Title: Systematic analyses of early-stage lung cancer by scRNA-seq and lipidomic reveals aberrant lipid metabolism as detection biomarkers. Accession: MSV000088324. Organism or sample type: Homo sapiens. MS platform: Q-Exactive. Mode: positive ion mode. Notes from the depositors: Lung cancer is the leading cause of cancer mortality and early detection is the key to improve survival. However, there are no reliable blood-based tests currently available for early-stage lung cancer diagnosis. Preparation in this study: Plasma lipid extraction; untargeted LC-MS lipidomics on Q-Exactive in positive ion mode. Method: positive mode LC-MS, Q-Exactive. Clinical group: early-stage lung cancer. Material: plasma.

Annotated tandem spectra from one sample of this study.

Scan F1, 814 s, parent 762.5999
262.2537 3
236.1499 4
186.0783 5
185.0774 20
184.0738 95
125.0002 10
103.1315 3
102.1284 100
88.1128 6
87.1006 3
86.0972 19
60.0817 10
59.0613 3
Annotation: PC 34:0, C42H84NO8P, [M+H]+; phosphatidylcholine by its class-specific fragments.
Peak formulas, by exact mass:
60.0817 = C3H10N+
86.0972 = C5H12N+
88.1128 = C5H14N+
102.1284 = C6H16N+
125.0002 = C2H6O4P+
184.0738 = C5H15NO4P+

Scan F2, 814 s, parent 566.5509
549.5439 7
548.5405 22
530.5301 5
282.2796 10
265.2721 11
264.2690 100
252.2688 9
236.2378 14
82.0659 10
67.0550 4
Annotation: Level 3: Cer 18:1;O2/18:0 | C36H71NO3 | [M+H]+.
Peak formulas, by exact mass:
82.0659 = C5H8N+
236.2378 = C16H30N+
252.2688 = C17H34N+
264.2690 = C18H34N+
282.2796 = C18H36NO+
530.5301 = C36H68NO+ loss of 2 H2O
548.5405 = C36H70NO2+ loss of H2O

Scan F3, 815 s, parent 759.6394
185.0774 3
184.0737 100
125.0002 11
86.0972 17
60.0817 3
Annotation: Lipid: SM 38:1;O2 (C43H87N2O6P, [M+H]+).
Peak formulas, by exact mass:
86.0972 = C5H12N+
125.0002 = C2H6O4P+
184.0737 = C5H15NO4P+

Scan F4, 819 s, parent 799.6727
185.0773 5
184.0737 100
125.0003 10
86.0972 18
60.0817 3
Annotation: Fragments are those of a sphingomyelin. Mass fits SM 41:2;O2, C46H91N2O6P, as [M+H]+.
Peak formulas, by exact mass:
86.0972 = C5H12N+
125.0003 = C2H6O4P+
184.0737 = C5H15NO4P+

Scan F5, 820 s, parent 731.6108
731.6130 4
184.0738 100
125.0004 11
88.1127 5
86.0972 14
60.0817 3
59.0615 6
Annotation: [M+H]+ of SM 36:1;O2, C41H83N2O6P (rule-based lipid annotation).
Peak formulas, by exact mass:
59.0615 = C2H7N2+
86.0972 = C5H12N+
88.1127 = C5H14N+
125.0004 = C2H6O4P+
184.0738 = C5H15NO4P+
731.6130 = C41H84N2O6P+ (precursor)

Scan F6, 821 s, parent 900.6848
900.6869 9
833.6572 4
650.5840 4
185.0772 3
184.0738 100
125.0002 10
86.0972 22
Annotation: The ion is C54H95NO7P+. Class: Glycerophospholipids. Confidence 0.93.
Peak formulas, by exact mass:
86.0972 = C5H12N+
125.0002 = C2H6O4P+
184.0738 = C5H15NO4P+
900.6869 = C54H95NO7P+ (precursor)

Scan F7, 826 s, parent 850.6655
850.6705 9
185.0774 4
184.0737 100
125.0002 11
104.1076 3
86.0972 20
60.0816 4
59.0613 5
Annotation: ether phosphatidylcholine; PC O-42:5; C50H92NO7P; [M+H]+.
Peak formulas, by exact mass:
86.0972 = C5H12N+
125.0002 = C2H6O4P+
184.0737 = C5H15NO4P+
850.6705 = C50H93NO7P+ (precursor)

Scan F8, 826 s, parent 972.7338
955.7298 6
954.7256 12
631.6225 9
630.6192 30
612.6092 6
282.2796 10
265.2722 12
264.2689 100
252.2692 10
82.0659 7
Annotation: Likely formula C54H101NO13 ([M+H]+, ion C54H102NO13+). Class: Sphingolipids. Confidence 1.00.
Peak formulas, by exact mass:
82.0659 = C5H8N+
252.2692 = C17H34N+
264.2689 = C18H34N+
282.2796 = C18H36NO+
612.6092 = C42H78NO+
630.6192 = C42H80NO2+
954.7256 = C54H100NO12+ loss of H2O

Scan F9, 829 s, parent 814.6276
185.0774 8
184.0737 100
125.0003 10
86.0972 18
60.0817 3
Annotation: Likely formula C46H88NO8P ([M+H]+, ion C46H89NO8P+). Class: Glycerophospholipids. Confidence 0.99.
Peak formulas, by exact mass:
86.0972 = C5H12N+
125.0003 = C2H6O4P+
184.0737 = C5H15NO4P+

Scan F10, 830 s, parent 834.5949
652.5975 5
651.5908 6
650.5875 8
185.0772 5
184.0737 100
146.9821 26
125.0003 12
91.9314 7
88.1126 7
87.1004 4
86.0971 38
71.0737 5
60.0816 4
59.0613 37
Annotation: [M+H]+ of PC 40:6, C48H84NO8P. Confidence 0.94.
Peak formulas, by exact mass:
60.0816 = C3H10N+
86.0971 = C5H12N+
88.1126 = C5H14N+
125.0003 = C2H6O4P+
184.0737 = C5H15NO4P+

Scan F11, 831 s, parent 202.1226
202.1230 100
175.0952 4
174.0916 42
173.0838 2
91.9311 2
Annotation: The ion is C13H16NO+. Confidence 1.00.
Peak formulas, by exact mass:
174.0916 = C11H12NO+ loss of C2H4
202.1230 = C13H16NO+ (precursor)

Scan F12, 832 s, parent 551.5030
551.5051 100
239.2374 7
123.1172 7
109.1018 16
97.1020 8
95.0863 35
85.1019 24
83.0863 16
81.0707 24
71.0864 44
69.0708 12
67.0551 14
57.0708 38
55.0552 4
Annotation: The ion is C35H67O4+. Class: Glycerolipids. Confidence 1.00.
Peak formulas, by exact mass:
55.0552 = C4H7+
57.0708 = C4H9+
67.0551 = C5H7+
69.0708 = C5H9+
71.0864 = C5H11+
81.0707 = C6H9+
83.0863 = C6H11+
85.1019 = C6H13+
95.0863 = C7H11+
97.1020 = C7H13+
109.1018 = C8H13+
123.1172 = C9H15+
239.2374 = C16H31O+
551.5051 = C35H67O4+ (precursor)

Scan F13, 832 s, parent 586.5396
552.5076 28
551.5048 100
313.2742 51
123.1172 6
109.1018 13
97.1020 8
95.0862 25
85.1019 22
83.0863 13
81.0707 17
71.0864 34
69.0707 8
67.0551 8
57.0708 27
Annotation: [M+NH4]+ of DG 16:0_16:0, C35H68O5 (rule-based lipid annotation).
Peak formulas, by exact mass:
57.0708 = C4H9+
67.0551 = C5H7+
69.0707 = C5H9+
71.0864 = C5H11+
81.0707 = C6H9+
83.0863 = C6H11+
85.1019 = C6H13+
95.0862 = C7H11+
97.1020 = C7H13+
109.1018 = C8H13+
123.1172 = C9H15+
313.2742 = C19H37O3+
551.5048 = C35H67O4+ loss of H2O + NH3

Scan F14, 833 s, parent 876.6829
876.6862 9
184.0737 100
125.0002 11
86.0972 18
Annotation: Lipid: PC O-44:6 (C52H94NO7P, [M+H]+).
Peak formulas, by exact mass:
86.0972 = C5H12N+
125.0002 = C2H6O4P+
184.0737 = C5H15NO4P+
876.6862 = C52H95NO7P+ (precursor)

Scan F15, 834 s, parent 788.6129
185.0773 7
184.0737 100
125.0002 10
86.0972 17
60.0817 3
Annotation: PC 36:1, C44H86NO8P, [M+H]+; phosphatidylcholine by its class-specific fragments. Sum composition; the individual chains are not resolved.
Peak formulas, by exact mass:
86.0972 = C5H12N+
125.0002 = C2H6O4P+
184.0737 = C5H15NO4P+

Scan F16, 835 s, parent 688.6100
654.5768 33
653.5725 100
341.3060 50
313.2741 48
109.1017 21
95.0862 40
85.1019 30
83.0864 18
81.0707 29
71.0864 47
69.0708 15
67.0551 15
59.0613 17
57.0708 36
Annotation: Likely formula C40H78O7 ([M+NH4]+, ion C40H82NO7+). Class: Glycerolipids. Confidence 1.00.
Structure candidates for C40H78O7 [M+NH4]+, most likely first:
CCCCCCCCCCCCCCCCCC(=O)OCC(O)COCC(O)COC(=O)CCCCCCCCCCCCCCC (in silico) (0.11)
CCCCCCCCCCCCCCCCCC(=O)OCC(COC(=O)CCCCCCCCCCCCCCC)OCC(O)CO (0.08)
CCCCCCCCCCCCCCCCCC(=O)OCC(CO)OC(CO)COC(=O)CCCCCCCCCCCCCCC (0.06)
none of these (0.75)
Peak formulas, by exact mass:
57.0708 = C4H9+
67.0551 = C5H7+
69.0708 = C5H9+
71.0864 = C5H11+
81.0707 = C6H9+
83.0864 = C6H11+
85.1019 = C6H13+
95.0862 = C7H11+
109.1017 = C8H13+
313.2741 = C19H37O3+
341.3060 = C21H41O3+
653.5725 = C40H77O6+ loss of H2O + NH3

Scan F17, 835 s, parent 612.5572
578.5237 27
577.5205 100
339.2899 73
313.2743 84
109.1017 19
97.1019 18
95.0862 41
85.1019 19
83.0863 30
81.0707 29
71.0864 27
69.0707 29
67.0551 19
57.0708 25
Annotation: Level 3: DG 16:0_18:1 | C37H70O5 | [M+NH4]+.
Peak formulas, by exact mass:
57.0708 = C4H9+
67.0551 = C5H7+
69.0707 = C5H9+
71.0864 = C5H11+
81.0707 = C6H9+
83.0863 = C6H11+
85.1019 = C6H13+
95.0862 = C7H11+
97.1019 = C7H13+
109.1017 = C8H13+
313.2743 = C19H37O3+
339.2899 = C21H39O3+
577.5205 = C37H69O4+ loss of H2O + NH3

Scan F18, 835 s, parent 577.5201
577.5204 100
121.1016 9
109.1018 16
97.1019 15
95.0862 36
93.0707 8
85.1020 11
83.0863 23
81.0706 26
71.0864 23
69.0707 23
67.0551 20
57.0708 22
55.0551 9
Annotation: The ion is C37H69O4+. Class: Glycerolipids. Confidence 1.00.
Peak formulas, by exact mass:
55.0551 = C4H7+
57.0708 = C4H9+
67.0551 = C5H7+
69.0707 = C5H9+
71.0864 = C5H11+
81.0706 = C6H9+
83.0863 = C6H11+
85.1020 = C6H13+
93.0707 = C7H9+
95.0862 = C7H11+
97.1019 = C7H13+
109.1018 = C8H13+
121.1016 = C9H13+
577.5204 = C37H69O4+ (precursor)

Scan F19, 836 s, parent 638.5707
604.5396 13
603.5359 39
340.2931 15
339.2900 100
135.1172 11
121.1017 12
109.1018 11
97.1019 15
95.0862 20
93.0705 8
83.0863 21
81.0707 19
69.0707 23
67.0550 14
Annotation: [M+NH4]+ of DG 18:1_18:1, C39H72O5 (rule-based lipid annotation). Double-bond positions are not determined.
Peak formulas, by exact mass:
67.0550 = C5H7+
69.0707 = C5H9+
81.0707 = C6H9+
83.0863 = C6H11+
93.0705 = C7H9+
95.0862 = C7H11+
97.1019 = C7H13+
109.1018 = C8H13+
121.1017 = C9H13+
135.1172 = C10H15+
339.2900 = C21H39O3+
603.5359 = C39H71O4+ loss of H2O + NH3

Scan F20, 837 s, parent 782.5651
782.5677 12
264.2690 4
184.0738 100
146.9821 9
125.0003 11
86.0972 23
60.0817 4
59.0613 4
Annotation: The ion is C42H82NNaO8P+. Class: Glycerophospholipids. Confidence 0.95.
Peak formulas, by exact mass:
60.0817 = C3H10N+
86.0972 = C5H12N+
146.9821 = C2H5NaO4P+
782.5677 = C42H82NNaO8P+ (precursor)
